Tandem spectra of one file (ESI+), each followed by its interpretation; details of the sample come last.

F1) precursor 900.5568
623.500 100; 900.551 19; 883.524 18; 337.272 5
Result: Likely formula C47H79O13P ([M+NH4]+, ion C47H83NO13P+). Likely class: Glycerophospholipids. Confidence 0.97. It comes off at 4.9 min.

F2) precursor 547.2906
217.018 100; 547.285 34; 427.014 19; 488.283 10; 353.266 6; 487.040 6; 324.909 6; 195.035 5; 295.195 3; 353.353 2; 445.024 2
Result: No confident match or formula. It comes off at 2.9 min.

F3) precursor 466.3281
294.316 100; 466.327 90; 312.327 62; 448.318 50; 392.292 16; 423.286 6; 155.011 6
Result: The ion is C23H49NO6P+. Confidence 1.00. It comes off at 2.9 min.
Fragment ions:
- 466.327 C23H49NO6P+ precursor
- 448.318 C23H47NO5P+ loss of H2O
- 423.286 C21H44O6P+ loss of C2H5N
- 392.292 C20H43NO4P+ loss of C3H6O2
- 312.327 C20H42NO+
- 294.316 C20H40N+
- 155.011 C3H8O5P+

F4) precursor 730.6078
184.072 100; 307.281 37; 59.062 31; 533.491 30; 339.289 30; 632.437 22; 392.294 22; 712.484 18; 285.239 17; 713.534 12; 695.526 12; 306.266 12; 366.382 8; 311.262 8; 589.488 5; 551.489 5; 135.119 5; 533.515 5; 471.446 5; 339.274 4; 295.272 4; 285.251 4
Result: No confident match or formula. It comes off at 5.2 min.

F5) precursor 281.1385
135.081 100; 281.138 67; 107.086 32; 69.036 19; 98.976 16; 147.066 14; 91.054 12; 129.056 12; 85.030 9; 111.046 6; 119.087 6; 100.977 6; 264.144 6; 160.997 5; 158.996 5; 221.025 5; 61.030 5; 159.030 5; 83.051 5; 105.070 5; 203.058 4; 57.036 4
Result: The ion is C15H21O5+. Confidence 0.99. It comes off at 0.8 min.
Fragment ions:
- 281.138 C15H21O5+ precursor
- 147.066 C6H11O4+
- 135.081 C9H11O+
- 129.056 C6H9O3+
- 119.087 C9H11+
- 107.086 C8H11+
- 105.070 C8H9+
- 91.054 C7H7+

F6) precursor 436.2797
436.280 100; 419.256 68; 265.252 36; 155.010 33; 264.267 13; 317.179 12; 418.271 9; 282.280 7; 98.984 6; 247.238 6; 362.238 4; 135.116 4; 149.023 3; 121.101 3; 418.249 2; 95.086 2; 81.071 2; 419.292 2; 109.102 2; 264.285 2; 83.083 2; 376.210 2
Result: Formula C23H37N3O5 ([M+H]+), rings plus double bonds: 7. No structure assigned. It comes off at 1.5 min.
Fragment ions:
- 436.280 C23H38N3O5+ precursor
- 419.256 C23H35N2O5+ loss of NH3
- 418.271 C23H36N3O4+ loss of H2O
- 317.179 C22H23NO+•
- 265.252 C18H33O+
- 247.238 C13H31N2O2+
- 155.010 C5H3N2O4+
- 135.116 C10H15+

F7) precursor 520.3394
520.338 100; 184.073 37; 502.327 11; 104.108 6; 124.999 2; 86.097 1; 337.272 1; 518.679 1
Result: [M+H]+ of LPC 18:2, C26H50NO7P (rule-based lipid annotation). Double-bond position and branching are not determined. It comes off at 1.4 min.
Fragment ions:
- 520.338 C26H51NO7P+ precursor
- 184.073 C5H15NO4P+
- 124.999 C2H6O4P+
- 104.108 C5H14NO+

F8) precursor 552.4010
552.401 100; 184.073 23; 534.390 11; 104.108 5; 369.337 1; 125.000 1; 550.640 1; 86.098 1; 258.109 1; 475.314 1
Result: Fragments are those of a lysophosphatidylcholine. Mass fits LPC 20:0, C28H58NO7P, as [M+H]+. It comes off at 3.5 min.
Fragment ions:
- 552.401 C28H59NO7P+ precursor
- 534.390 C28H57NO6P+ loss of H2O
- 369.337 C23H45O3+
- 184.073 C5H15NO4P+
- 125.000 C2H6O4P+
- 104.108 C5H14NO+

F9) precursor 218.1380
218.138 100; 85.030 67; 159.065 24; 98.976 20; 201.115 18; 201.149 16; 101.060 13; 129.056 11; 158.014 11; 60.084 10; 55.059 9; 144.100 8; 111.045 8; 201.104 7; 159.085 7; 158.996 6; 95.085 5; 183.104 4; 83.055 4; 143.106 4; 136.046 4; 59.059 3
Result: The ion is C10H20NO4+. Confidence 1.00. It comes off at 0.4 min.
Fragment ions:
- 218.138 C10H20NO4+ precursor
- 159.065 C7H11O4+ loss of C3H9N
- 143.106 C8H15O2+ loss of C2H5NO2
- 111.045 C6H7O2+
- 101.060 C5H9O2+
- 95.085 C7H11+
- 85.030 C4H5O2+

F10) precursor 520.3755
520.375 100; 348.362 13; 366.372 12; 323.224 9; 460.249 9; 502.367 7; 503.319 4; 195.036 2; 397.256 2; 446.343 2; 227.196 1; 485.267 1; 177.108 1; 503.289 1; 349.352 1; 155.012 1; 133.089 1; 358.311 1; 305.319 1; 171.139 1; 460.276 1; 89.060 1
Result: [M+H]+ of LPE O-22:2, C27H54NO6P. Confidence 0.92. It comes off at 4.1 min.
Fragment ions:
- 520.375 C27H55NO6P+ precursor
- 502.367 C27H53NO5P+ loss of H2O
- 446.343 C24H49NO4P+ loss of C3H6O2
- 366.372 C24H48NO+
- 358.311 C24H40NO+
- 348.362 C24H46N+
- 171.139 C10H19O2+

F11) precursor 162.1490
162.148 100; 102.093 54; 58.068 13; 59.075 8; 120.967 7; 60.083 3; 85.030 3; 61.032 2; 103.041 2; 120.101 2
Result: The ion is C8H20NO2+. Confidence 0.99. It comes off at 0.4 min.
Fragment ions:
- 162.148 C8H20NO2+ precursor
- 102.093 C5H12NO+ loss of C3H8O
Ranked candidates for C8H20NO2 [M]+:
- CCCOC(O)C[N+](C)(C)C (in silico), p=14%
- CC(C)OC(O)C[N+](C)(C)C (in silico), p=7%
- 2,4-dihydroxypentyl(trimethyl)azanium, CC(O)CC(O)C[N+](C)(C)C, p=4%
- not listed, p=75%

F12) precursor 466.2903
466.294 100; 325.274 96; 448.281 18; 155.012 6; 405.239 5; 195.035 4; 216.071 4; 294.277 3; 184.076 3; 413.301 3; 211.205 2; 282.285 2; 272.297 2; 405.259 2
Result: Level 3: LPE 17:1 | C22H44NO7P | [M+H]+. Double-bond position and branching are not determined. It comes off at 1.5 min.
Fragment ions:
- 466.294 C22H45NO7P+ precursor
- 448.281 C22H43NO6P+ loss of H2O
- 405.239 C20H38O6P+ loss of C2H7NO
- 325.274 C20H37O3+
- 155.012 C3H8O5P+

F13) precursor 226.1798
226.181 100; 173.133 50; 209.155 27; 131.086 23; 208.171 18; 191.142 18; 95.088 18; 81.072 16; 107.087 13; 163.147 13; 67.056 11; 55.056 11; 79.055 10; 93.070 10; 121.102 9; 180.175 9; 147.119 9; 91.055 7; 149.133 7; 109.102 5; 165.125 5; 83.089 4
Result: The ion is C13H24NO2+. Confidence 1.00. It comes off at 3.1 min.
Fragment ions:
- 226.181 C13H24NO2+ precursor
- 209.155 C13H21O2+ loss of NH3
- 208.171 C13H22NO+ loss of H2O
- 180.175 C12H22N+ loss of CH2O2
- 173.133 C13H17+ loss of 2 H2O + NH3
- 149.133 C11H17+ loss of C2H7NO2
- 131.086 C10H11+ loss of C3H13NO2
- 121.102 C9H13+
- 109.102 C8H13+
- 93.070 C7H9+
- 91.055 C7H7+
- 79.055 C6H7+

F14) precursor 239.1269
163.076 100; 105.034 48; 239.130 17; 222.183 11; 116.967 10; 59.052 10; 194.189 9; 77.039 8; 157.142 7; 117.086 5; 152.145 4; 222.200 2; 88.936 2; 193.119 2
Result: Likely formula C13H18O4 ([M+H]+, ion C13H19O4+). Likely class: Benzene and substituted derivatives. Confidence 0.94. It comes off at 0.5 min.
Fragment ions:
- 239.130 C13H19O4+ precursor
- 163.076 C10H11O2+ loss of C3H8O2
- 105.034 C7H5O+
- 77.039 C6H5+
Ranked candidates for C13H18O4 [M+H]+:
- 1-(2-hydroxypropoxy)propan-2-yl benzoate, CC(O)COCC(C)OC(=O)c1ccccc1, p=17%
- 1-(1-hydroxypropan-2-yloxy)propan-2-yl benzoate, CC(CO)OCC(C)OC(=O)c1ccccc1, p=5%
- 2-(2-hydroxypropoxy)propyl benzoate, CC(O)COC(C)COC(=O)c1ccccc1, p=3%
- 3-(3-hydroxypropoxy)propyl benzoate, O=C(OCCCOCCCO)c1ccccc1, p=3%
- not listed, p=72%

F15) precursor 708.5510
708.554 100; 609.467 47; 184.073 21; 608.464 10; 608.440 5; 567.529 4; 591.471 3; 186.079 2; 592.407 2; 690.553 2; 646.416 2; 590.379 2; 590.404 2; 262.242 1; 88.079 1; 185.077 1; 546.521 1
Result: Unknown. It comes off at 5.3 min.

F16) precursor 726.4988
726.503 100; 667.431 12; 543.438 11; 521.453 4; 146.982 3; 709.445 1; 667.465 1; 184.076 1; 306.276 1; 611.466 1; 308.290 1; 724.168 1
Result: [M+Na]+ of PC 30:1, C38H74NO8P. Confidence 0.96. It comes off at 5.6 min.
Fragment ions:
- 726.503 C38H74NNaO8P+ precursor
- 667.431 C35H65NaO8P+ loss of C3H9N
- 543.438 C33H60NaO4+
- 306.276 C18H37NNaO+
- 184.076 C12H10NO+
- 146.982 C2H5NaO4P+

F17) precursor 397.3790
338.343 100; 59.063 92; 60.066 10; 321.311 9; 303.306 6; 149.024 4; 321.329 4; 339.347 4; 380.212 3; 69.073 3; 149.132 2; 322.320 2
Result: No annotation. It comes off at 4.6 min.

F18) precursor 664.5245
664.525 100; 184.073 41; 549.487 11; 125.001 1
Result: Likely formula C36H74NO7P ([M+H]+, ion C36H75NO7P+). Likely class: Glycerophospholipids. Confidence 0.97. It comes off at 5.9 min.
Fragment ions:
- 664.525 C36H75NO7P+ precursor
- 549.487 C35H65O4+
- 184.073 C5H15NO4P+

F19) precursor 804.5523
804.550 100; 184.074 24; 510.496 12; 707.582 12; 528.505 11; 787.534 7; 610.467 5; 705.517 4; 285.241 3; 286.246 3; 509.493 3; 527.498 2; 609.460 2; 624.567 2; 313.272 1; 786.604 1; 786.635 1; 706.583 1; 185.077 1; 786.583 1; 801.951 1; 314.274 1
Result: Level 3: PC 38:7 | C46H78NO8P | [M+H]+. It comes off at 5.6 min.
Fragment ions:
- 804.550 C46H79NO8P+ precursor
- 787.534 C46H76O8P+ loss of NH3
- 509.493 C33H65O3+
- 285.241 C17H33O3+
- 184.074 C5H15NO4P+

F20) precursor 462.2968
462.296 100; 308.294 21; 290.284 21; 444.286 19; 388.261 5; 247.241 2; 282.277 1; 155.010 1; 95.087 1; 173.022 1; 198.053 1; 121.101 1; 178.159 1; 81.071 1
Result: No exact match. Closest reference: LPE O-18:2 ([M+H]+ 464.3136), shifted by -2.0157 (-H2). Ion C23H45NO6P+, neutral C23H44NO6P. The formula is firmer than the structure. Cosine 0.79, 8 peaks. It comes off at 1.6 min.
Fragment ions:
- 462.296 C23H45NO6P+ precursor
- 444.286 C23H43NO5P+ loss of H2O
- 388.261 C20H39NO4P+ loss of C3H6O2
- 308.294 C20H38NO+
- 290.284 C20H36N+
- 155.010 C3H8O5P+
- 121.101 C9H13+
- 95.087 C7H11+

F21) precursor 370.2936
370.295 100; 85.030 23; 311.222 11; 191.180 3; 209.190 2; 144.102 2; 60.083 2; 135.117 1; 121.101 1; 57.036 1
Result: C21H40NO4, seen as [M]+: CAR 14:1. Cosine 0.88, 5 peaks. It comes off at 0.8 min.
Fragment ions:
- 370.295 C21H40NO4+ precursor
- 311.222 C18H31O4+ loss of C3H9N
- 209.190 C14H25O+
- 191.180 C14H23+

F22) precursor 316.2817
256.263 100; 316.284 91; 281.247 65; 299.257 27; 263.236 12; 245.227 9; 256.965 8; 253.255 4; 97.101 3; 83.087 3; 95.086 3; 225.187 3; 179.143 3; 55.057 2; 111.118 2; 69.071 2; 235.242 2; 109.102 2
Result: The ion is C18H38NO3+. Confidence 1.00. It comes off at 1.0 min.
Fragment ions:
- 316.284 C18H38NO3+ precursor
- 299.257 C18H35O3+ loss of NH3
- 281.247 C18H33O2+ loss of H2O + NH3
- 263.236 C18H31O+ loss of 2 H2O + NH3
- 256.263 C16H34NO+ loss of C2H4O2
- 245.227 C18H29+ loss of H9NO3

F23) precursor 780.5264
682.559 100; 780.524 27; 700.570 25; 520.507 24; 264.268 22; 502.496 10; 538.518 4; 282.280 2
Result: The ion is C40H78NO11S+. Likely class: Sphingolipids. Confidence 0.97. It comes off at 5.0 min.
Fragment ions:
- 780.524 C40H78NO11S+ precursor
- 700.570 C40H78NO8+ loss of SO3
- 682.559 C40H76NO7+ loss of H2O4S
- 264.268 C18H34N+

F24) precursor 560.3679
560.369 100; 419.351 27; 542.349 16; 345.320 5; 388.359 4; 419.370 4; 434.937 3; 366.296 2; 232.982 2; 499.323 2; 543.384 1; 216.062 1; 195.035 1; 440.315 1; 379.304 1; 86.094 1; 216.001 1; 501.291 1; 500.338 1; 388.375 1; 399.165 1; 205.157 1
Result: lysophosphatidylethanolamine; LPE 24:3; C29H54NO7P; [M+H]+. The chain is known only by its carbons and double bonds. It comes off at 3.2 min.
Fragment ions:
- 560.369 C29H55NO7P+ precursor
- 419.351 C27H47O3+
- 388.359 C26H46NO+

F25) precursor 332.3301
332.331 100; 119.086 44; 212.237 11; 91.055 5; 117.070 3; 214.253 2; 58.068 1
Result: The ion is C23H42N+. Confidence 1.00. It comes off at 1.5 min.
Fragment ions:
- 332.331 C23H42N+ precursor
- 214.253 C14H32N+
- 212.237 C14H30N+
- 119.086 C9H11+
- 117.070 C9H9+
- 91.055 C7H7+

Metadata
Organism or sample type: Mus musculus
Study design: Male mice of three strains (BKS, BL6, BTBR) with wild-type or db/+ or ob/+ genotypes were fed a control diet or a 54% lard high-fat diet for about 32 weeks. Lipidomics of sciatic nerve was used to find lipid changes linked to diet-induced peripheral neuropathy.
Strain: BKS (C57BLKS/J)
Treatment: high-fat diet (54% kcal lard)
Material: sciatic nerve
Time: 36 weeks of age
Method: QTOF positive mode
Genotype: wild type
Dataset: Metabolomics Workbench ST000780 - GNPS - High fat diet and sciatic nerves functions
